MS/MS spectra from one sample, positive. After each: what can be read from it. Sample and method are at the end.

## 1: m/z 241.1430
strong (>30%): 121.101 [C9H13+] 139.112 [C9H15O+] 241.143 [C13H21O4+ precursor]
medium (5-30%): 79.055 [C6H7+] 81.071 [C6H9+] 83.050 [C5H7O+] 83.086 [C6H11+] 93.070 [C7H9+] 95.086 [C7H11+] 97.065 [C6H9O+] 98.097 99.045 [C5H7O2+] 107.086 [C8H11+] 123.081 [C8H11O+] 123.117 [C9H15+] 142.086 196.136 203.128 [C10H19O4+ (loss of C3H2)]
Annotation: Ion formula C13H21O4+; adduct and structure open. Observed at 3.1 min.
Possible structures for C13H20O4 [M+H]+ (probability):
C#CCOC(=O)CCCCCCCCC(=O)O (in silico) (12%)
none of these (88%)

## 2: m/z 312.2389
strong (>30%): 89.060 [C4H9O2+] 133.086 151.039 295.212 [C14H31O6+ (loss of NH3)]
medium (5-30%): 81.070 [C6H9+] 95.086 [C7H11+] 99.044 [C5H7O2+] 101.096 [C6H13O+] 103.076 [C5H11O2+] 107.086 [C8H11+] 123.080 [C8H11O+] 125.060 [C7H9O2+] 125.096 [C8H13O+] 127.112 [C8H15O+] 137.132 [C10H17+] 145.122 [C8H17O2+] 151.075 [C9H11O2+] 267.171
Annotation: Likely formula C14H30O6 ([M+NH4]+, ion C14H34NO6+). Observed at 3.1 min.
Possible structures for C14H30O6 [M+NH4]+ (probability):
2-[2-[2-[2-(2-butoxyethoxy)ethoxy]ethoxy]ethoxy]ethanol, CCCCOCCOCCOCCOCCOCCO (37%)
none of these (63%)

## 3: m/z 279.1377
strong (>30%): 211.075 [C14H11O2+ (loss of C5H8)] 225.091 [C15H13O2+ (loss of C4H6)] 237.091 [C16H13O2+ (loss of C3H6)] 279.138 [C19H19O2+ precursor]
medium (5-30%): 81.071 [C6H9+] 107.049 [C7H7O+] 117.070 [C9H9+] 131.049 [C9H7O+] 135.080 [C9H11O+] 199.075 [C13H11O2+ (loss of C6H8)] 212.079 223.075 [C15H11O2+ (loss of C4H8)] 226.094 232.170 238.095 239.069 262.142
weak (<5%): 109.065 [C7H9O+]
Annotation: Ion formula C19H19O2+; adduct and structure open. Observed at 3.1 min.

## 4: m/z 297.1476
strong (>30%): 211.075 [C14H11O2+ (loss of C5H10O)] 225.091 [C15H13O2+ (loss of C4H8O)] 279.137 [C19H19O2+ (loss of H2O)]
medium (5-30%): 81.070 [C6H9+] 107.049 [C7H7O+] 109.065 [C7H9O+] 125.096 [C8H13O+] 131.049 [C9H7O+] 132.058 [C9H8O+•] 133.065 [C9H9O+] 161.096 [C11H13O+] 199.075 [C13H11O2+ (loss of C6H10O)] 212.079 226.094 237.091 [C16H13O2+ (loss of C3H8O)] 241.085 [C15H13O3+ (loss of C4H8)] 271.105 280.141
Annotation: Likely formula C19H20O3 ([M+H]+, ion C19H21O3+). Observed at 3.1 min.
Possible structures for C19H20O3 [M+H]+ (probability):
Acerogenin L, O=C1CCCCc2ccc(cc2)Oc2cc(ccc2O)CC1 (6%)
Oc1ccc2cc1Oc1ccc(cc1)CCC(O)CCC=C2 (in silico) (4%)
none of these (90%)

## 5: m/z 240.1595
strong (>30%): 154.123 [C9H16NO+ (loss of C4H6O2)] 194.154 [C12H20NO+ (loss of CH2O2)] 222.149 [C13H20NO2+ (loss of H2O)] 240.159 [C13H22NO3+ precursor]
medium (5-30%): 81.070 [C6H9+] 84.045 [C4H6NO+] 86.061 [C4H8NO+] 87.045 [C4H7O2+] 95.086 [C7H11+] 98.060 [C5H8NO+] 109.102 [C8H13+] 137.096 [C9H13O+] 155.126 166.086 [C9H12NO2+ (loss of C4H10O)] 181.049 223.152
weak (<5%): 107.086 [C8H11+] 195.157
Annotation: Ion formula C13H22NO3+; adduct and structure open. Observed at 3.2 min.

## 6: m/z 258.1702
strong (>30%): 86.061 [C4H8NO+] 95.086 [C7H11+] 104.071 [C4H10NO2+] 155.107 [C9H15O2+]
medium (5-30%): 85.029 [C4H5O2+] 87.045 [C4H7O2+] 93.070 [C7H9+] 109.101 [C8H13+] 119.086 [C9H11+] 137.096 [C9H13O+] 156.110 222.149 [C13H20NO2+ (loss of 2 H2O)] 240.159 [C13H22NO3+ (loss of H2O)] 258.170 [C13H24NO4+ precursor]
weak (<5%): 113.060 [C6H9O2+] 154.122 [C9H16NO+] 212.201 241.162
Annotation: Likely formula C13H23NO4 ([M+H]+, ion C13H24NO4+). Observed at 3.2 min.

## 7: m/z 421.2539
strong (>30%): 83.086 [C6H11+] 89.060 [C4H9O2+] 101.096 [C6H13O+] 119.107 [C6H15O2+] 135.065 [C5H11O4+] 143.118 [C7H15N2O+] 259.165 [C12H23N2O4+] 287.196 [C14H27N2O4+]
medium (5-30%): 87.045 [C4H7O2+] 103.039 [C4H7O3+] 117.055 [C5H9O3+] 126.091 [C7H12NO+] 133.086 144.122 215.175 [C11H23N2O2+] 243.206 [C13H27N2O2+] 285.144 288.200
Annotation: Level 4: C19H36N2O8 | [M+H]+. Observed at 3.2 min.

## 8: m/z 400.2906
strong (>30%): 89.060 [C4H9O2+] 103.076 [C5H11O2+] 133.086
medium (5-30%): 87.081 [C5H11O+] 101.096 [C6H13O+] 117.091 [C6H13O2+] 131.107 [C7H15O2+] 145.122 [C8H17O2+] 147.101 [C7H15O3+] 167.070 [C9H11O3+] 175.133 [C9H19O3+] 177.112 189.148 [C10H21O3+] 245.138 330.109 383.148 383.263 [C18H39O8+ (loss of NH3)] 400.290 [C18H42NO8+ precursor]
Annotation: Likely formula C18H38O8 ([M+NH4]+, ion C18H42NO8+). Class: Organooxygen compounds. Observed at 3.2 min.

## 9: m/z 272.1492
strong (>30%): 83.086 [C6H11+] 111.044 [C6H7O2+] 128.071 [C6H10NO2+]
medium (5-30%): 84.089 100.076 [C5H10NO+] 101.060 [C5H9O2+] 101.096 [C6H13O+] 129.055 [C6H9O3+] 135.117 [C10H15+] 144.102 [C7H14NO2+] 147.065 [C6H11O4+] 162.112 [C7H16NO3+] 211.133 [C12H19O3+ (loss of CH3NO2)] 272.149 [C13H22NO5+ precursor]
weak (<5%): 83.050 [C5H7O+] 133.101 190.071 [C7H12NO5+ (loss of C6H10)] 217.143 [C11H21O4+ (loss of C2HNO)]
Annotation: Ion formula probably C13H22NO5+. Observed at 3.3 min.

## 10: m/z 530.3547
strong (>30%): 87.045 [C4H7O2+] 89.060 [C4H9O2+] 103.076 [C5H11O2+] 133.086
medium (5-30%): 80.055 85.065 [C5H9O+] 102.068 103.039 [C4H7O3+] 117.091 [C6H13O2+] 124.081 129.091 [C7H13O2+] 131.070 [C6H11O3+] 147.102 [C7H15O3+] 173.117 [C9H17O3+] 177.112 221.138 [C10H21O5+] 530.356 [C24H52NO11+ precursor]
weak (<5%): 199.125
Annotation: Likely formula C24H48O11 ([M+NH4]+, ion C24H52NO11+). Class: Organooxygen compounds. Observed at 3.3 min.

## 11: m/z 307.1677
strong (>30%): 107.049 [C7H7O+] 131.049 [C9H7O+] 173.096 [C12H13O+] 187.112 [C13H15O+]
medium (5-30%): 89.060 99.044 [C5H7O2+] 101.060 [C5H9O2+] 108.053 121.065 [C8H9O+] 123.080 [C8H11O+] 132.053 133.065 [C9H9O+] 147.080 [C10H11O+] 159.080 [C11H11O+] 188.115 189.127 [C13H17O+] 213.127 [C15H17O+ (loss of C6H6O)] 307.168 [C21H23O2+ precursor]
Annotation: Ion formula C21H23O2+; adduct and structure open. Observed at 3.3 min.

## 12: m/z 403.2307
strong (>30%): 331.209 [C15H32NaO6+ (loss of C3H4O2)] 403.230 [C18H36NaO8+ precursor]
medium (5-30%): 332.212
weak (<5%): 89.060 167.070 333.214
Annotation: Likely formula C18H36O8 ([M+Na]+, ion C18H36NaO8+). Class: Carboxylic acids and derivatives. Observed at 3.3 min.
Possible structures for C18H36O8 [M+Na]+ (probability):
CCC(C)COCCOCCOCCOCCOCCOCCC(=O)O (30%)
CCCCCOCCOCCOCCOCCOCCOCCC(=O)O (30%)
none of these (40%)

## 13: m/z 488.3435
strong (>30%): 89.060 [C4H9O2+] 103.076 [C5H11O2+] 133.086
medium (5-30%): 87.045 [C4H7O2+] 87.081 [C5H11O+] 101.096 [C6H13O+] 117.091 [C6H13O2+] 131.107 [C7H15O2+] 145.122 [C8H17O2+] 147.102 [C7H15O3+] 175.133 [C9H19O3+] 177.112 471.317 [C22H47O10+ (loss of NH3)] 488.343 [C22H50NO10+ precursor]
weak (<5%): 90.063 104.079 165.091 189.148 [C10H21O3+]
Annotation: Likely formula C22H46O10 ([M+NH4]+, ion C22H50NO10+). Class: Organooxygen compounds. Observed at 3.3 min.
Possible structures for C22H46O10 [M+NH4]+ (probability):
CCCOCCOCCOCCOCCOCCOCCOCCOCCOCCOC (49%)
COCCOCCOCCOCCOCCOCCOCCOCCOCCOC(C)C (14%)
none of these (37%)

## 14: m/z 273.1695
strong (>30%): 135.117 [C10H15+] 153.127 [C10H17O+] 217.143 [C11H21O4+ (loss of C3H4O)] 273.169 [C14H25O5+ precursor]
medium (5-30%): 79.055 [C6H7+] 81.070 [C6H9+] 83.086 [C6H11+] 93.070 [C7H9+] 95.086 [C7H11+] 97.065 [C6H9O+] 107.086 [C8H11+] 109.101 [C8H13+] 111.081 [C7H11O+] 111.117 [C8H15+] 136.120 163.112 [C11H15O+] 199.133 [C11H19O3+ (loss of C3H6O2)] 218.147
Annotation: Likely formula C14H24O5 ([M+H]+, ion C14H25O5+). Observed at 3.4 min.

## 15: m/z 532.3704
strong (>30%): 89.060 [C4H9O2+] 103.076 [C5H11O2+] 133.086
medium (5-30%): 87.045 [C4H7O2+] 87.081 [C5H11O+] 101.096 [C6H13O+] 117.091 [C6H13O2+] 131.107 [C7H15O2+] 145.122 [C8H17O2+] 147.101 [C7H15O3+] 175.133 [C9H19O3+] 177.112 532.370 [C24H54NO11+ precursor]
weak (<5%): 90.063 131.070 155.070 189.148 [C10H21O3+] 515.343 [C24H51O11+ (loss of NH3)]
Annotation: Likely formula C24H50O11 ([M+NH4]+, ion C24H54NO11+). Class: Organooxygen compounds. Observed at 3.4 min.
Possible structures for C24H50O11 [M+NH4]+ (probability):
CCCOCCOCCOCCOCCOCCOCCOCCOCCOCCOCCOC (30%)
COCCOCCOCCOCCOCCOCCOCCOCCOCCOCCOC(C)C (27%)
none of these (43%)

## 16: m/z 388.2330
strong (>30%): 182.118 [C10H16NO2+] 200.128 [C10H18NO3+] 214.144 [C11H20NO3+]
medium (5-30%): 183.121 196.133 [C11H18NO2+] 201.131 215.127 [C11H19O4+] 215.147 218.138 [C10H20NO4+] 370.222 [C19H32NO6+ (loss of H2O)]
weak (<5%): 81.070 [C6H9+] 89.060 [C4H9O2+] 95.086 107.086 125.096 155.070 197.136 228.160
Annotation: C19H34NO7+ fits the precursor and fragments; [M+H]+ of C19H33NO7. Structure not assigned. Observed at 3.4 min.

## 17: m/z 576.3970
strong (>30%): 89.060 [C4H9O2+] 103.076 [C5H11O2+] 133.086
medium (5-30%): 87.045 [C4H7O2+] 87.081 [C5H11O+] 90.063 101.096 [C6H13O+] 117.091 [C6H13O2+] 131.107 [C7H15O2+] 145.122 [C8H17O2+] 147.102 [C7H15O3+] 175.133 [C9H19O3+] 177.112 576.397 [C26H58NO12+ precursor]
weak (<5%): 131.070 134.089 189.148 [C10H21O3+] 559.369
Annotation: Likely formula C26H54O12 ([M+NH4]+, ion C26H58NO12+). Class: Organooxygen compounds. Observed at 3.5 min.
Possible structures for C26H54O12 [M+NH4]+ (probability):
COCCOCCOCCOCCOCCOCCOCCOCCOCCOCCOCCOC(C)C (21%)
CCCOCCOCCOCCOCCOCCOCCOCCOCCOCCOCCOCCOC (9%)
CCCOCCOCCOCCOCC(COCCOCCOCCOC)OCCOCCOCCOC (4%)
none of these (66%)

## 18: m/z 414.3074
strong (>30%): 89.060 [C4H9O2+] 101.096 [C6H13O+] 145.122 [C8H17O2+]
medium (5-30%): 83.086 [C6H11+] 87.045 [C4H7O2+] 90.064 117.091 [C6H13O2+] 131.107 [C7H15O2+] 133.086 177.112 189.148 [C10H21O3+] 397.279 [C19H41O8+ (loss of NH3)]
weak (<5%): 99.045 103.076 [C5H11O2+] 107.086 125.096 146.126 398.283
Annotation: Likely formula C19H40O8 ([M+NH4]+, ion C19H44NO8+). Class: Organooxygen compounds. Observed at 3.5 min.
Possible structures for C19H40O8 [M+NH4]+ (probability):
CCCCOCCOCCOCCOCCOCCOCCOCCOC (10%)
none of these (90%)

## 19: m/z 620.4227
strong (>30%): 89.060 [C4H9O2+] 133.086
medium (5-30%): 87.045 [C4H7O2+] 87.081 [C5H11O+] 101.096 [C6H13O+] 103.076 [C5H11O2+] 117.091 [C6H13O2+] 131.107 [C7H15O2+] 145.122 [C8H17O2+] 147.102 [C7H15O3+] 177.112 189.148 [C10H21O3+] 259.165 620.423 [C28H62NO13+ precursor]
weak (<5%): 90.064 131.070 175.133 [C9H19O3+] 285.145
Annotation: Likely formula C28H58O13 ([M+NH4]+, ion C28H62NO13+). Class: Organooxygen compounds. Observed at 3.5 min.

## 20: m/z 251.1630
strong (>30%): 93.070 [C7H9+] 251.162 [C15H23O3+ precursor]
medium (5-30%): 81.070 [C6H9+] 85.065 [C5H9O+] 95.086 [C7H11+] 99.044 105.070 [C8H9+] 107.086 [C8H11+] 109.065 [C7H9O+] 123.081 [C8H11O+] 123.117 [C9H15+] 125.096 [C8H13O+] 133.101 147.117 [C11H15+] 151.112 [C10H15O+] 169.122 175.112 [C12H15O+ (loss of C3H8O2)] 233.153 [C15H21O2+ (loss of H2O)]
Annotation: Level 3: related to the [M+H-2H2O]+ ion of Dihydroartemisinin, CC1CCC2C(C)C(O)OC3OC4(C)CCC1C32OO4, with +H2 (+2.0157 Da). That gives C15H23O3+. The scaffold is a hypothesis. Observed at 3.6 min.

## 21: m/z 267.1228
strong (>30%): 83.086 [C6H11+] 149.023 [C8H5O3+]
medium (5-30%): 79.055 [C6H7+] 81.070 [C6H9+] 84.089 93.070 [C7H9+] 95.086 [C7H11+] 99.045 [C5H7O2+] 101.097 [C6H13O+] 107.086 [C8H11+] 109.065 [C7H9O+] 123.081 [C8H11O+] 150.027 167.034 [C8H7O4+] 209.117 [C12H17O3+ (loss of C2H2O2)] 249.147
weak (<5%): 99.081 [C6H11O+] 133.101
Annotation: Likely formula C14H18O5 ([M+H]+, ion C14H19O5+). Class: Benzene and substituted derivatives. Observed at 3.6 min.

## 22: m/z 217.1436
strong (>30%): 135.117 [C10H15+ (loss of CH6O4)] 153.127 [C10H17O+ (loss of CH2O2 + H2O)] 217.143 [C11H21O4+ precursor]
medium (5-30%): 79.055 [C6H7+] 81.070 [C6H9+] 83.086 [C6H11+] 93.070 [C7H9+] 95.086 [C7H11+] 97.065 [C6H9O+] 107.086 [C8H11+] 109.102 [C8H13+] 111.081 [C7H11O+] 111.117 [C8H15+] 121.101 [C9H13+ (loss of C2H8O4)] 136.120 145.101 [C11H13+ (loss of H8O4)] 154.131 163.112 [C11H15O+ (loss of 3 H2O)]
Annotation: Ion formula C11H21O4+; adduct and structure open. Class: Fatty Acyls. Observed at 3.6 min.

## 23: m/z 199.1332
strong (>30%): 93.070 [C7H9+] 95.086 [C7H11+] 97.065 [C6H9O+] 107.086 [C8H11+ (loss of C3H8O3)] 135.117 [C10H15+ (loss of CH2O2 + H2O)]
medium (5-30%): 79.055 [C6H7+] 81.070 [C6H9+] 83.050 [C5H7O+] 83.086 [C6H11+] 91.055 [C7H7+] 108.089 109.102 [C8H13+ (loss of C3H6O3)] 111.081 [C7H11O+ (loss of C4H8O2)] 111.117 [C8H15+ (loss of C3H4O3)] 121.101 [C9H13+ (loss of C2H6O3)] 136.120 145.101 [C11H13+ (loss of 3 H2O)] 153.127 [C10H17O+ (loss of CH2O2)]
Annotation: Ion formula C11H19O3+; adduct and structure open. Observed at 3.6 min.

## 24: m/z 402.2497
strong (>30%): 196.133 [C11H18NO2+] 214.144 [C11H20NO3+]
medium (5-30%): 197.137 215.127 [C11H19O4+] 215.147 232.154 [C11H22NO4+] 384.238 [C20H34NO6+ (loss of H2O)]
weak (<5%): 89.060 124.112
Annotation: Likely formula C20H35NO7 ([M+H]+, ion C20H36NO7+). Observed at 3.7 min.
Possible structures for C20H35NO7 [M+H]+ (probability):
O=C(O)CCCCCCCC(=O)NCCOC(=O)CCCCCCCC(=O)O (in silico) (14%)
none of these (86%)

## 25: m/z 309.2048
strong (>30%): 81.070 [C6H9+] 93.070 [C7H9+] 95.086 [C7H11+] 99.045 [C5H7O2+] 107.086 [C8H11+] 109.065 [C7H9O+] 109.102 [C8H13+] 119.086 [C9H11+] 121.101 [C9H13+] 123.081 [C8H11O+] 125.096 [C8H13O+] 127.112 [C8H15O+] 163.112 [C11H15O+] 205.122 [C13H17O2+] 211.075 223.133 [C13H19O3+ (loss of C5H10O)] 273.189 291.195
Annotation: Ion formula C18H29O4+; adduct and structure open. Observed at 3.7 min.

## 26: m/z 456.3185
strong (>30%): 131.070 [C6H11O3+]
medium (5-30%): 89.060 [C4H9O2+] 103.076 [C5H11O2+] 117.091 [C6H13O2+] 132.074 133.086 189.112 [C9H17O4+]
weak (<5%): 87.045 115.076 175.133 177.112 439.289 447.347
Annotation: Likely formula C21H42O9 ([M+NH4]+, ion C21H46NO9+). Class: Organooxygen compounds. Observed at 3.7 min.
Possible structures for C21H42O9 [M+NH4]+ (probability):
CC(O)COC(C)COC(C)COC(C)COC(C)COC(C)COC(C)C(=O)O (in silico) (19%)
CC(O)COC(C)COC(C)COC(C)COC(C)COC(C)COCCC(=O)O (8%)
none of these (73%)

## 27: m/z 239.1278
strong (>30%): 105.034 [C7H5O+] 163.075 [C10H11O2+ (loss of C3H8O2)]
medium (5-30%): 106.037 164.079 222.055
weak (<5%): 95.050
Annotation: Likely formula C13H18O4 ([M+H]+, ion C13H19O4+). Class: Benzene and substituted derivatives. Observed at 3.7 min.

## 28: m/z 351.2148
strong (>30%): 89.060 101.060 [C5H9O2+] 333.206 [C20H29O4+ (loss of H2O)] 351.216 [C20H31O5+ precursor]
medium (5-30%): 81.071 [C6H9+] 95.086 [C7H11+] 99.044 [C5H7O2+] 107.086 [C8H11+] 109.065 [C7H9O+] 125.096 [C8H13O+] 133.086 133.103 149.096 [C10H13O+] 179.107 [C11H15O2+] 209.117 [C12H17O3+] 287.205 315.200 334.214 [C20H30O4+•]
Annotation: Ion formula C20H31O5+; adduct and structure open. Observed at 3.7 min.

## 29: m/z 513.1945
strong (>30%): 341.120 [C14H22NaO8+] 513.194 [C22H34NaO12+ precursor]
medium (5-30%): 89.060 [C4H9O2+] 133.086 155.070 [C8H11O3+] 169.047 [C6H10NaO4+] 173.081 [C8H13O4+] 195.063 [C8H12NaO4+] 342.124 367.136 [C16H24NaO8+]
weak (<5%): 87.045 [C4H7O2+] 101.060 [C5H9O2+] 102.068 111.044 [C6H7O2+] 117.091 [C6H13O2+] 177.112 217.107 [C10H17O5+] 368.139
Annotation: Likely formula C22H34O12 ([M+Na]+, ion C22H34NaO12+). Class: Carboxylic acids and derivatives. Observed at 3.7 min.
Possible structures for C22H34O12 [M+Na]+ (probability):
O=C(O)CCCCC(=O)OCCOC(=O)CCCCC(=O)OCCOC(=O)CCCCC(=O)O (in silico) (13%)
none of these (87%)

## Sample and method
Organism or sample type: Homo sapiens
Instrument: Q Exactive
Study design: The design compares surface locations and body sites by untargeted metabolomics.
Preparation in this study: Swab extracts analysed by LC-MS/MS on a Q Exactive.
Material: skin swab
Area: left
Study: MS Human habitat Group 3
